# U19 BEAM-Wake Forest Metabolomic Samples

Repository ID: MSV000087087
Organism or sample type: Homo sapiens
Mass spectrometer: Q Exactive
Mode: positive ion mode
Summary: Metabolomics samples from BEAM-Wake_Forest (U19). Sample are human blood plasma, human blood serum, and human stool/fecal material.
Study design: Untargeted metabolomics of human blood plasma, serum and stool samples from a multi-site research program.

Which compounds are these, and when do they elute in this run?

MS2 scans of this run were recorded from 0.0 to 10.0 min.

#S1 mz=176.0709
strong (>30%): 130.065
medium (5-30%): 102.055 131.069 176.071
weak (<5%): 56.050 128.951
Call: Likely formula C10H9NO2 ([M+H]+, ion C10H10NO2+). (p = 0.98). RT 3.02 min.
Assigned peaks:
- 176.071 = precursor
- 130.065 = C9H8N+
Candidates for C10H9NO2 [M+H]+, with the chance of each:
- Indole-3-acetic acid, O=C(O)Cc1c[nH]c2ccccc12 27%
- other 73%

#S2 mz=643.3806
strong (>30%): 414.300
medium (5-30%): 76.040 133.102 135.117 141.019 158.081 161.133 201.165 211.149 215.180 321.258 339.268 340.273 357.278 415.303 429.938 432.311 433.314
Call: Likely formula C32H51NO11 ([M+NH4]+, ion C32H55N2O11+). Likely class: Steroids and steroid derivatives. (p = 0.92). RT 4.15 min.
Assigned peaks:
- 432.311 = C26H42NO4+
- 414.300 = C26H40NO3+
- 339.268 = C24H35O+
- 321.258 = C24H33+
- 215.180 = C16H23+
- 211.149 = C16H19+
- 201.165 = C15H21+
- 161.133 = C12H17+
- 158.081 = C7H12NO3+
- 141.019 = C6H5O4+
- 135.117 = C10H15+
- 133.102 = C10H13+
- 76.040 = C2H6NO2+
Candidates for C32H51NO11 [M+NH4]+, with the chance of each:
- Glycochenodeoxycholic acid 3-glucuronide, CC(CCC(=O)NCC(=O)O)C1CCC2C3C(O)CC4CC(OC5OC(C(=O)O)C(O)C(O)C5O)CCC4(C)C3CCC12C 30%
- other 70%

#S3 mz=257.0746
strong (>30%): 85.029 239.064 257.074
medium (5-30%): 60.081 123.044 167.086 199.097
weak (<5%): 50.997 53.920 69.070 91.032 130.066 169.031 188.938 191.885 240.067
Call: Ion formula C8H14N2NaO6+; adduct and structure open. Possibly formed in the source. (p = 0.93). RT 2.22 min.
Assigned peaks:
- 257.074 = precursor
- 239.064 = C8H12N2NaO5+
- 123.044 = C7H7O2+
- 85.029 = C4H5O2+
- 69.070 = C5H9+
- 60.081 = C3H10N+

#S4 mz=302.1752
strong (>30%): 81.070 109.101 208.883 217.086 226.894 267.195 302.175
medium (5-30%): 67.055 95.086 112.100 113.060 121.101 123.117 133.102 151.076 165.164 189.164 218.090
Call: Ion formula C18H24NO3+; adduct and structure open. (p = 1.00). RT 4.36 min.
Assigned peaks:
- 302.175 = precursor
- 217.086 = C13H13O3+
- 189.164 = C14H21+
- 165.164 = C12H21+
- 151.076 = C9H11O2+
- 133.102 = C10H13+
- 123.117 = C9H15+
- 121.101 = C9H13+
- 113.060 = C6H9O2+
- 109.101 = C8H13+
- 95.086 = C7H11+
- 81.070 = C6H9+
- 67.055 = C5H7+

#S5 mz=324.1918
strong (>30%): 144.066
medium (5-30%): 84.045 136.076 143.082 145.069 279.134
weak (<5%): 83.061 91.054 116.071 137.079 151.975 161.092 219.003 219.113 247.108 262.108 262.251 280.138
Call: Ion formula probably C16H26N3O4+. Another ion of the same compound would help confirm this. (p = 0.71). RT 2.58 min.
Assigned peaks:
- 279.134 = C14H19N2O4+
- 247.108 = C13H15N2O3+
- 144.066 = C6H10NO3+
- 143.082 = C6H11N2O2+
- 136.076 = C8H10NO+
- 91.054 = C7H7+
- 84.045 = C4H6NO+

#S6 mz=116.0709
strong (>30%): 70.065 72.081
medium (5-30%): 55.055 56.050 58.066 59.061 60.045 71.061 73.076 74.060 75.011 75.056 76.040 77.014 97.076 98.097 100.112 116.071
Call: Ion formula C5H10NO2+; adduct and structure open. Possibly formed in the source. (p = 1.00). RT 7.47 min.
Assigned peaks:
- 116.071 = precursor
- 76.040 = C2H6NO2+
- 74.060 = C3H8NO+
- 72.081 = C4H10N+
- 70.065 = C4H8N+
- 60.045 = C2H6NO+
- 58.066 = C3H8N+
- 56.050 = C3H6N+
- 55.055 = C4H7+

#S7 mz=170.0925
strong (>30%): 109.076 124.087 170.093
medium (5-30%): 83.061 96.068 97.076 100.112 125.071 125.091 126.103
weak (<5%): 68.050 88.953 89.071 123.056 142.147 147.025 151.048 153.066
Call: Likely formula C7H11N3O2 ([M+H]+, ion C7H12N3O2+). (p = 0.96). RT 0.40 min.
Assigned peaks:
- 170.093 = precursor
- 126.103 = C6H12N3+
- 125.071 = C6H9N2O+
- 124.087 = C6H10N3+
- 109.076 = C6H9N2+
- 97.076 = C5H9N2+
- 83.061 = C4H7N2+
Candidates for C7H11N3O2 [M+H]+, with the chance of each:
- 3-methylhistidine, Cn1cncc1CC(N)C(=O)O 30%
- 1-Methyl-L-histidine, Cn1cnc(CC(N)C(=O)O)c1 28%
- other 42%

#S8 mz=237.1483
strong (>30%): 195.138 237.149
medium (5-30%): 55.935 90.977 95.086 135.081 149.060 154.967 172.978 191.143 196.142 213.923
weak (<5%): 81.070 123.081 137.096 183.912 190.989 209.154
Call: Ion formula C14H21O3+; adduct and structure open. (p = 0.98). RT 4.35 min.
Assigned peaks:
- 237.149 = precursor
- 209.154 = C13H21O2+
- 195.138 = C12H19O2+
- 191.143 = C13H19O+
- 149.060 = C9H9O2+
- 137.096 = C9H13O+
- 135.081 = C9H11O+
- 123.081 = C8H11O+
- 95.086 = C7H11+
- 81.070 = C6H9+

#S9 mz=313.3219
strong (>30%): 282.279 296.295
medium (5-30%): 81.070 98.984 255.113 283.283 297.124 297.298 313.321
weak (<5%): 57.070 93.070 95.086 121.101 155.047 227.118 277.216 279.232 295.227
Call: Likely formula C19H40N2O ([M+H]+, ion C19H41N2O+). (p = 0.97). RT 5.23 min.
Assigned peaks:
- 313.321 = precursor
- 296.295 = C19H38NO+
- 282.279 = C18H36NO+
- 81.070 = C6H9+
- 57.070 = C4H9+

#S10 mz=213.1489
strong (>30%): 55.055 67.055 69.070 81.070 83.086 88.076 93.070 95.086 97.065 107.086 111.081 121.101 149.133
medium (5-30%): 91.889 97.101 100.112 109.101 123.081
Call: Dodecanedioic acid, C12H22O4, [M+H-H2O]+, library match (level 2). SMILES O=C(O)CCCCCCCCCCC(=O)O Shorthand FA 12:1;O2. Chain, branch and double-bond positions are not determined. RT 3.99 min.
Assigned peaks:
- 149.133 = C11H17+
- 121.101 = C9H13+
- 111.081 = C7H11O+
- 109.101 = C8H13+
- 107.086 = C8H11+
- 97.101 = C7H13+
- 97.065 = C6H9O+
- 95.086 = C7H11+
- 93.070 = C7H9+
- 83.086 = C6H11+
- 81.070 = C6H9+
- 69.070 = C5H9+
- 67.055 = C5H7+
- 55.055 = C4H7+

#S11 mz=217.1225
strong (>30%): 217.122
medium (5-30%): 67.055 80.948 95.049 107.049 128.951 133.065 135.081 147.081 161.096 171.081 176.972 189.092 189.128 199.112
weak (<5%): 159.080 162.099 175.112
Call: Ion formula C14H17O2+; adduct and structure open. (p = 0.99). RT 4.74 min.
Assigned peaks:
- 217.122 = precursor
- 199.112 = C14H15O+
- 189.128 = C13H17O+
- 189.092 = C12H13O2+
- 175.112 = C12H15O+
- 171.081 = C12H11O+
- 161.096 = C11H13O+
- 159.080 = C11H11O+
- 147.081 = C10H11O+
- 135.081 = C9H11O+
- 133.065 = C9H9O+
- 107.049 = C7H7O+
- 95.049 = C6H7O+
- 67.055 = C5H7+

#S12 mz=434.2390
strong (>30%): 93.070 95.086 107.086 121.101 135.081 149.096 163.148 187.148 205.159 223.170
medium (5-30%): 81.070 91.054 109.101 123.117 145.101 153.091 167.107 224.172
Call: Likely formula C20H32O9 ([M+NH4]+, ion C20H36NO9+). (p = 0.96). RT 3.66 min.
Assigned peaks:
- 223.170 = C14H23O2+
- 205.159 = C14H21O+
- 187.148 = C14H19+
- 167.107 = C10H15O2+
- 163.148 = C12H19+
- 153.091 = C9H13O2+
- 149.096 = C10H13O+
- 145.101 = C11H13+
- 135.081 = C9H11O+
- 123.117 = C9H15+
- 121.101 = C9H13+
- 109.101 = C8H13+
- 107.086 = C8H11+
- 95.086 = C7H11+
- 93.070 = C7H9+
- 91.054 = C7H7+
- 81.070 = C6H9+

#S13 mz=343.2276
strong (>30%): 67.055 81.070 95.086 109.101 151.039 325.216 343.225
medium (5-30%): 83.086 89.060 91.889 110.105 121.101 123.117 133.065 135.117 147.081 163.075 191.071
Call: Ion formula C22H31O3+; adduct and structure open. (p = 1.00). RT 6.38 min.
Assigned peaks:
- 343.225 = precursor
- 325.216 = C22H29O2+
- 191.071 = C11H11O3+
- 163.075 = C10H11O2+
- 151.039 = C8H7O3+
- 147.081 = C10H11O+
- 135.117 = C10H15+
- 133.065 = C9H9O+
- 123.117 = C9H15+
- 121.101 = C9H13+
- 109.101 = C8H13+
- 95.086 = C7H11+
- 83.086 = C6H11+
- 81.070 = C6H9+
- 67.055 = C5H7+

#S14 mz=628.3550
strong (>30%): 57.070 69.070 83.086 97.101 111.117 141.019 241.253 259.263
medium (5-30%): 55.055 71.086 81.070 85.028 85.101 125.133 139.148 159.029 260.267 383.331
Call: Likely formula C28H50O14 ([M+NH4]+, ion C28H54NO14+). Likely class: Fatty Acyls. (p = 0.98). RT 4.41 min.
Assigned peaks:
- 383.331 = C27H43O+
- 259.263 = C16H35O2+
- 241.253 = C16H33O+
- 159.029 = C6H7O5+
- 141.019 = C6H5O4+
- 139.148 = C10H19+
- 125.133 = C9H17+
- 111.117 = C8H15+
- 97.101 = C7H13+
- 85.101 = C6H13+
- 85.028 = C4H5O2+
- 83.086 = C6H11+
- 81.070 = C6H9+
- 71.086 = C5H11+
- 69.070 = C5H9+
- 57.070 = C4H9+
- 55.055 = C4H7+

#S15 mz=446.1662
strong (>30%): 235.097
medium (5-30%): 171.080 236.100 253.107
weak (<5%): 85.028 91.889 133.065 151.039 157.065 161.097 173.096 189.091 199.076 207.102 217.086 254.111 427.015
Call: Likely formula C19H24O11 ([M+NH4]+, ion C19H28NO11+). Likely class: Organooxygen compounds. (p = 0.96). RT 3.17 min.
Assigned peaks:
- 253.107 = C13H17O5+
- 235.097 = C13H15O4+
- 171.080 = C12H11O+

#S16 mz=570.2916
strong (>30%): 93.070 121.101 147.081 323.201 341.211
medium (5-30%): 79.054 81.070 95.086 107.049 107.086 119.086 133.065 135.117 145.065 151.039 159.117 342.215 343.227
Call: Likely formula C28H40O11 ([M+NH4]+, ion C28H44NO11+). (p = 0.92). RT 4.67 min.
Assigned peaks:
- 343.227 = C22H31O3+
- 341.211 = C22H29O3+
- 159.117 = C12H15+
- 151.039 = C8H7O3+
- 147.081 = C10H11O+
- 145.065 = C10H9O+
- 135.117 = C10H15+
- 133.065 = C9H9O+
- 121.101 = C9H13+
- 119.086 = C9H11+
- 107.086 = C8H11+
- 107.049 = C7H7O+
- 95.086 = C7H11+
- 93.070 = C7H9+
- 81.070 = C6H9+
- 79.054 = C6H7+

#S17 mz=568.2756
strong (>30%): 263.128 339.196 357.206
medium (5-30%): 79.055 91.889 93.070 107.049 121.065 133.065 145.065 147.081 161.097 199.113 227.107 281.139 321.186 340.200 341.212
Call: Likely formula C28H38O11 ([M+NH4]+, ion C28H42NO11+). (p = 0.93). RT 4.70 min.
Assigned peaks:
- 357.206 = C22H29O4+
- 341.212 = C22H29O3+
- 339.196 = C22H27O3+
- 281.139 = C15H21O5+
- 263.128 = C15H19O4+
- 227.107 = C15H15O2+
- 199.113 = C14H15O+
- 161.097 = C11H13O+
- 147.081 = C10H11O+
- 145.065 = C10H9O+
- 133.065 = C9H9O+
- 121.065 = C8H9O+
- 107.049 = C7H7O+
- 93.070 = C7H9+
- 79.055 = C6H7+

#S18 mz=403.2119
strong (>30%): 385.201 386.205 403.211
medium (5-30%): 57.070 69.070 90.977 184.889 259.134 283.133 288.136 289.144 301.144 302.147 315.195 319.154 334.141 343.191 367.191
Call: Likely formula C23H30O6 ([M+H]+, ion C23H31O6+). (p = 0.92). RT 5.46 min.
Assigned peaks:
- 403.211 = precursor
- 385.201 = C23H29O5+
- 367.191 = C23H27O4+
- 343.191 = C21H27O4+
- 334.141 = C18H22O6+•
- 319.154 = C18H23O5+
- 315.195 = C20H27O3+
- 301.144 = C18H21O4+
- 289.144 = C17H21O4+
- 283.133 = C18H19O3+
- 259.134 = C16H19O3+
- 69.070 = C5H9+
- 57.070 = C4H9+

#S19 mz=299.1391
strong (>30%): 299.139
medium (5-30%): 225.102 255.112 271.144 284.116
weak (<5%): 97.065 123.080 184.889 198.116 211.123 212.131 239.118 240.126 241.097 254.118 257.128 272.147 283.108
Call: Ion formula probably C17H19N2O3+. (p = 0.52). RT 3.81 min.
Assigned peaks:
- 299.139 = precursor
- 284.116 = C16H16N2O3+•
- 283.108 = C16H15N2O3+
- 271.144 = C16H19N2O2+
- 257.128 = C15H17N2O2+
- 255.112 = C15H15N2O2+
- 254.118 = C16H16NO2+
- 241.097 = C14H13N2O2+
- 240.126 = C15H16N2O+•
- 239.118 = C15H15N2O+
- 225.102 = C14H13N2O+
- 212.131 = C14H16N2+•
- 211.123 = C14H15N2+
- 123.080 = C8H11O+
- 97.065 = C6H9O+

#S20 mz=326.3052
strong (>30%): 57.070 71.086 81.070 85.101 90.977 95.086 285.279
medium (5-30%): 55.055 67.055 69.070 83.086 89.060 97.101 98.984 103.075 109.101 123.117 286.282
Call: Ion formula C20H40NO2+; adduct and structure open. (p = 0.99). RT 7.36 min.
Assigned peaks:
- 285.279 = C18H37O2+
- 123.117 = C9H15+
- 109.101 = C8H13+
- 103.075 = C5H11O2+
- 97.101 = C7H13+
- 95.086 = C7H11+
- 85.101 = C6H13+
- 83.086 = C6H11+
- 81.070 = C6H9+
- 71.086 = C5H11+
- 69.070 = C5H9+
- 67.055 = C5H7+
- 57.070 = C4H9+
- 55.055 = C4H7+
